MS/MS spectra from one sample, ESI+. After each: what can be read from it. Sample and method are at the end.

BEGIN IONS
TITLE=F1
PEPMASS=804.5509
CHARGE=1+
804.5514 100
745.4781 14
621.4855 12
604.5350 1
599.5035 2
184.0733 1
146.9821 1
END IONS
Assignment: Likely formula C44H80NO8P ([M+Na]+, ion C44H80NNaO8P+). Eluted at 6.0 min.
Annotated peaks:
  m/z 146.9821 C2H5NaO4P+
  m/z 745.4781 C41H71NaO8P+ (C3H9N lost)
  m/z 804.5514 C44H80NNaO8P+ precursor

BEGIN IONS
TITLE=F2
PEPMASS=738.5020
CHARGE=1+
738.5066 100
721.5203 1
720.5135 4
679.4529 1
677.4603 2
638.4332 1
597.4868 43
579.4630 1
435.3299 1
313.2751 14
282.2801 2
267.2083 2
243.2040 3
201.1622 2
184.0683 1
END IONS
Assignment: phosphatidylethanolamine; PE 36:5; C41H72NO8P; [M+H]+. Eluted at 4.8 min.
Annotated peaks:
  m/z 313.2751 C19H37O3+
  m/z 597.4868 C39H65O4+
  m/z 738.5066 C41H73NO8P+ precursor

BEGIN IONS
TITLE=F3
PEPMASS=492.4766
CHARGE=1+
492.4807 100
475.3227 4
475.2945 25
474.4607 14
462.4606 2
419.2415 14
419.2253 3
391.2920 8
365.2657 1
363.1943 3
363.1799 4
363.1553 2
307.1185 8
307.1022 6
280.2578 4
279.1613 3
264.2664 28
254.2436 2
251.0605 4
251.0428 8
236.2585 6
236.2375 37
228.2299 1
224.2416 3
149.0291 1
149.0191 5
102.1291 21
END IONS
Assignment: Level 3: Cer 32:1;O2 | C32H63NO3 | [M+H-H2O]+. Only the total of carbons and double bonds is known. Eluted at 5.1 min.
Annotated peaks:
  m/z 236.2375 C16H30N+
  m/z 492.4807 C32H62NO2+ precursor

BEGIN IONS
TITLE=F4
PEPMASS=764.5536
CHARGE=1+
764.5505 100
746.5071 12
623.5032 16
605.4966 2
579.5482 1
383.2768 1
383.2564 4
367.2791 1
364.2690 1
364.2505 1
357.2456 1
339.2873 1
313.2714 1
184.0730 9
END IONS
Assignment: Lipid: PC O-36:6 (C44H78NO7P, [M+H]+). Eluted at 4.8 min.
Annotated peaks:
  m/z 184.0730 C5H15NO4P+
  m/z 339.2873 C21H39O3+
  m/z 579.5482 C41H71O+
  m/z 605.4966 C41H65O3+
  m/z 764.5505 C44H79NO7P+ precursor

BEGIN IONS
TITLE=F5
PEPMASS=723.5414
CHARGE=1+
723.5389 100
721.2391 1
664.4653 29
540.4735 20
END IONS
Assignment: Likely formula C39H77N2O6P ([M+Na]+, ion C39H77N2NaO6P+). Class: Sphingolipids. Eluted at 5.4 min.
Annotated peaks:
  m/z 540.4735 C34H63NNaO2+
  m/z 664.4653 C36H68NNaO6P+ (C3H9N lost)
  m/z 723.5389 C39H77N2NaO6P+ precursor

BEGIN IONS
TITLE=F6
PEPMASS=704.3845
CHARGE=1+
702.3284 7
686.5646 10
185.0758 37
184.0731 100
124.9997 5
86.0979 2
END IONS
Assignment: C44H51FN3O4+ fits the precursor and fragments; [M+H]+ of C44H50FN3O4. Structure not assigned. Eluted at 5.9 min.
Annotated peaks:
  m/z 184.0731 C4H11FN3O4+

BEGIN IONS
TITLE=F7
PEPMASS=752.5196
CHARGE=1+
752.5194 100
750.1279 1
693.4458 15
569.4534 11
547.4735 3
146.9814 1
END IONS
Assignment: Likely formula C40H76NO8P ([M+Na]+, ion C40H76NNaO8P+). Class: Glycerophospholipids. Eluted at 5.7 min.
Annotated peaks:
  m/z 146.9814 C2H5NaO4P+
  m/z 547.4735 C35H63O4+
  m/z 693.4458 C37H67NaO8P+ (C3H9N lost)
  m/z 752.5194 C40H76NNaO8P+ precursor

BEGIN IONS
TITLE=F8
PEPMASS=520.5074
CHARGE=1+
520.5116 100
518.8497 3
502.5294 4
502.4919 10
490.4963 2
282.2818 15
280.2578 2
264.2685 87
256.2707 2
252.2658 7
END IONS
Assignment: Level 4: C34H66NO2+. Eluted at 5.8 min.
Annotated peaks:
  m/z 264.2685 C18H34N+
  m/z 520.5116 C34H66NO2+ precursor

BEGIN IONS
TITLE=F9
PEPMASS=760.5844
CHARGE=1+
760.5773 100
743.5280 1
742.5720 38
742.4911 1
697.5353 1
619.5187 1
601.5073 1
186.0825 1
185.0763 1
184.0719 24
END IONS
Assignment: PC 34:1, C42H82NO8P, [M+H]+; phosphatidylcholine by its class-specific fragments. Eluted at 5.0 min.
Annotated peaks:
  m/z 184.0719 C9H12O4+•
  m/z 742.5720 C42H81NO7P+ (H2O lost)
  m/z 760.5773 C42H83NO8P+ precursor

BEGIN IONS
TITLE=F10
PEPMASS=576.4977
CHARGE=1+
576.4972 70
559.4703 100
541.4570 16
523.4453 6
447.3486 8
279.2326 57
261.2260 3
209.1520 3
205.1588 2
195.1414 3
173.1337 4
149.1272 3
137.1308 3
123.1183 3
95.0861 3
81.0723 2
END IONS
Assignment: Likely formula C36H62O4 ([M+NH4]+, ion C36H66NO4+). Eluted at 4.0 min.
Annotated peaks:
  m/z 279.2326 C18H31O2+
  m/z 447.3486 C28H47O4+
  m/z 559.4703 C36H63O4+ (NH3 lost)
  m/z 576.4972 C36H66NO4+ precursor

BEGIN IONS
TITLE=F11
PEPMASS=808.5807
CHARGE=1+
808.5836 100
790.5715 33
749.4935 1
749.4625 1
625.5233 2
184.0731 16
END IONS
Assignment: Likely formula C46H82NO8P ([M+H]+, ion C46H83NO8P+). Eluted at 4.8 min.
Annotated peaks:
  m/z 184.0731 C5H15NO4P+
  m/z 790.5715 C46H81NO7P+ (H2O lost)
  m/z 808.5836 C46H83NO8P+ precursor

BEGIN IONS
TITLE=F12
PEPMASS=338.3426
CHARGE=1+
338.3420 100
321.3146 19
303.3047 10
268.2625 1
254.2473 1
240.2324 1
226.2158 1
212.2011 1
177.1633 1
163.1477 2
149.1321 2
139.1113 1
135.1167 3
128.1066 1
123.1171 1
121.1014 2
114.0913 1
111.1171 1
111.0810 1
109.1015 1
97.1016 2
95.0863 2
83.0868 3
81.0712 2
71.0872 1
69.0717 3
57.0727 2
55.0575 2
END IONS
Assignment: Composition C22H44NO+; not identified further. Class: Fatty Acyls. Eluted at 4.5 min.
Annotated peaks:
  m/z 95.0863 C7H11+
  m/z 97.1016 C7H13+
  m/z 109.1015 C8H13+
  m/z 111.0810 C7H11O+
  m/z 111.1171 C8H15+
  m/z 114.0913 C6H12NO+
  m/z 121.1014 C9H13+
  m/z 123.1171 C9H15+
  m/z 128.1066 C7H14NO+
  m/z 135.1167 C10H15+
  m/z 139.1113 C9H15O+
  m/z 149.1321 C11H17+
  m/z 163.1477 C12H19+
  m/z 177.1633 C13H21+
  m/z 212.2011 C13H26NO+
  m/z 226.2158 C14H28NO+
  m/z 240.2324 C15H30NO+ (C7H14 lost)
  m/z 254.2473 C16H32NO+ (C6H12 lost)
  m/z 268.2625 C17H34NO+ (C5H10 lost)
  m/z 303.3047 C22H39+ (H2O + NH3 lost)
  m/z 321.3146 C22H41O+ (NH3 lost)
  m/z 338.3420 C22H44NO+ precursor

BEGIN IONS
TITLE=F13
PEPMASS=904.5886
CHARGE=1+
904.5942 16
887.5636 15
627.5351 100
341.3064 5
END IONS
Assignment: Likely formula C47H83O13P ([M+NH4]+, ion C47H87NO13P+). Class: Glycerophospholipids. Eluted at 5.8 min.
Annotated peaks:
  m/z 341.3064 C21H41O3+
  m/z 627.5351 C41H71O4+
  m/z 887.5636 C47H84O13P+ (NH3 lost)
  m/z 904.5942 C47H87NO13P+ precursor

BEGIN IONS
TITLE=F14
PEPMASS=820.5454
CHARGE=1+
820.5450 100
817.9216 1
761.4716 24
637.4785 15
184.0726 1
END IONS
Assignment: Likely formula C44H80NO9P ([M+Na]+, ion C44H80NNaO9P+). Class: Glycerophospholipids. Eluted at 4.8 min.
Annotated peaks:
  m/z 761.4716 C41H71NaO9P+ (C3H9N lost)
  m/z 820.5450 C44H80NNaO9P+ precursor

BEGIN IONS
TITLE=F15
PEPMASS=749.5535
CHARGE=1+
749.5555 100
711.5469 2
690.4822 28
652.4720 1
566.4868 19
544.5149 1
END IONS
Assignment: Likely formula C41H79N2O6P ([M+Na]+, ion C41H79N2NaO6P+). Eluted at 5.5 min.
Annotated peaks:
  m/z 690.4822 C38H70NNaO6P+ (C3H9N lost)
  m/z 711.5469 C40H76N2O6P+ (CH3Na lost)
  m/z 749.5555 C41H79N2NaO6P+ precursor

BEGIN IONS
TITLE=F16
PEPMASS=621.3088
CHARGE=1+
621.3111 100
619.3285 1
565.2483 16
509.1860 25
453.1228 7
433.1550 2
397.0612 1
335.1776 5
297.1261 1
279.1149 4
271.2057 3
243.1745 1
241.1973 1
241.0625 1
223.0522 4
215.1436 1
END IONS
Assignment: Likely formula C33H50O7P2 ([M+H]+, ion C33H51O7P2+). Eluted at 4.6 min.
Possible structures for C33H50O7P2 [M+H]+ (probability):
  CC(C)(C)c1ccc(OP2OCC3(CO2)COP(=O)(Oc2ccc(C(C)(C)C)cc2C(C)(C)C)OC3)c(C(C)(C)C)c1 30%
  CC(C)(C)c1ccc(OP2(=O)OCC3(CO2)COP(=O)(c2ccc(C(C)(C)C)cc2C(C)(C)C)OC3)c(C(C)(C)C)c1 (in silico) 4%
  something else 66%
Annotated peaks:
  m/z 215.1436 C15H19O+
  m/z 223.0522 C11H12O3P+
  m/z 271.2057 C19H27O+
  m/z 397.0612 C17H19O7P2+
  m/z 433.1550 C19H31O7P2+
  m/z 453.1228 C21H27O7P2+
  m/z 509.1860 C25H35O7P2+
  m/z 565.2483 C29H43O7P2+ (C4H8 lost)
  m/z 621.3111 C33H51O7P2+ precursor

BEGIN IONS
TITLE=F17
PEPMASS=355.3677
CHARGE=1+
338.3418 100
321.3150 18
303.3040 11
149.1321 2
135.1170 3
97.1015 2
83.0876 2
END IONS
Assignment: Composition C22H47N2O+; not identified further. Eluted at 4.5 min.
Annotated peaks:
  m/z 338.3418 C22H44NO+ (NH3 lost)

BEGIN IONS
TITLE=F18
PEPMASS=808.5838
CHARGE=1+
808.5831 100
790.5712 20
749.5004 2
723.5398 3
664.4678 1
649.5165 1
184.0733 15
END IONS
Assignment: PC 38:5, C46H82NO8P, [M+H]+; phosphatidylcholine by its class-specific fragments. Eluted at 5.3 min.
Annotated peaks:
  m/z 184.0733 C5H15NO4P+
  m/z 790.5712 C46H81NO7P+ (H2O lost)
  m/z 808.5831 C46H83NO8P+ precursor

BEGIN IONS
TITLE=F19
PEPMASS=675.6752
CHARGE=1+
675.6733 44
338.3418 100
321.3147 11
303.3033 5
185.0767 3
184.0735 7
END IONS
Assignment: Composition C44H87N2O2+; not identified further. Eluted at 4.5 min.
Annotated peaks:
  m/z 303.3033 C22H39+
  m/z 321.3147 C22H41O+
  m/z 338.3418 C22H44NO+
  m/z 675.6733 C44H87N2O2+ precursor

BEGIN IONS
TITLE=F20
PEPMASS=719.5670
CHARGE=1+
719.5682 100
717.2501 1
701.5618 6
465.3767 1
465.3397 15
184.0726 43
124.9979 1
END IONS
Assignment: Likely formula C39H79N2O7P ([M+H]+, ion C39H80N2O7P+). Eluted at 4.8 min.
Annotated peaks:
  m/z 184.0726 C5H15NO4P+
  m/z 701.5618 C39H78N2O6P+ (H2O lost)
  m/z 719.5682 C39H80N2O7P+ precursor

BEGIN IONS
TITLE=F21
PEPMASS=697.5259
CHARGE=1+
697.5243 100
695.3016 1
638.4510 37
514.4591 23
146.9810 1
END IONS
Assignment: Lipid SM 32:1;O2 (C37H75N2O6P, [M+Na]+); chains and positions are not fixed. Eluted at 5.1 min.
Annotated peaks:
  m/z 638.4510 C34H66NNaO6P+ (C3H9N lost)
  m/z 697.5243 C37H75N2NaO6P+ precursor

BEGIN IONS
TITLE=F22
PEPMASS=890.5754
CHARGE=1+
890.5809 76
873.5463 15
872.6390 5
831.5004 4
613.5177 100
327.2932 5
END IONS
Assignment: Level 3: PI 37:4 | C46H81O13P | [M+NH4]+. Only the total of carbons and double bonds is known. Eluted at 5.5 min.
Annotated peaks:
  m/z 613.5177 C40H69O4+
  m/z 831.5004 C43H76O13P+ (C3H9N lost)
  m/z 873.5463 C46H82O13P+ (NH3 lost)
  m/z 890.5809 C46H85NO13P+ precursor

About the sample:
Organism or sample type: Homo sapiens
Material: plasma
Data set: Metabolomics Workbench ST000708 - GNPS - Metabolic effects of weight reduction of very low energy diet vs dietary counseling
Keywords: Metabolomics Workbench, ST000708, MS analysis
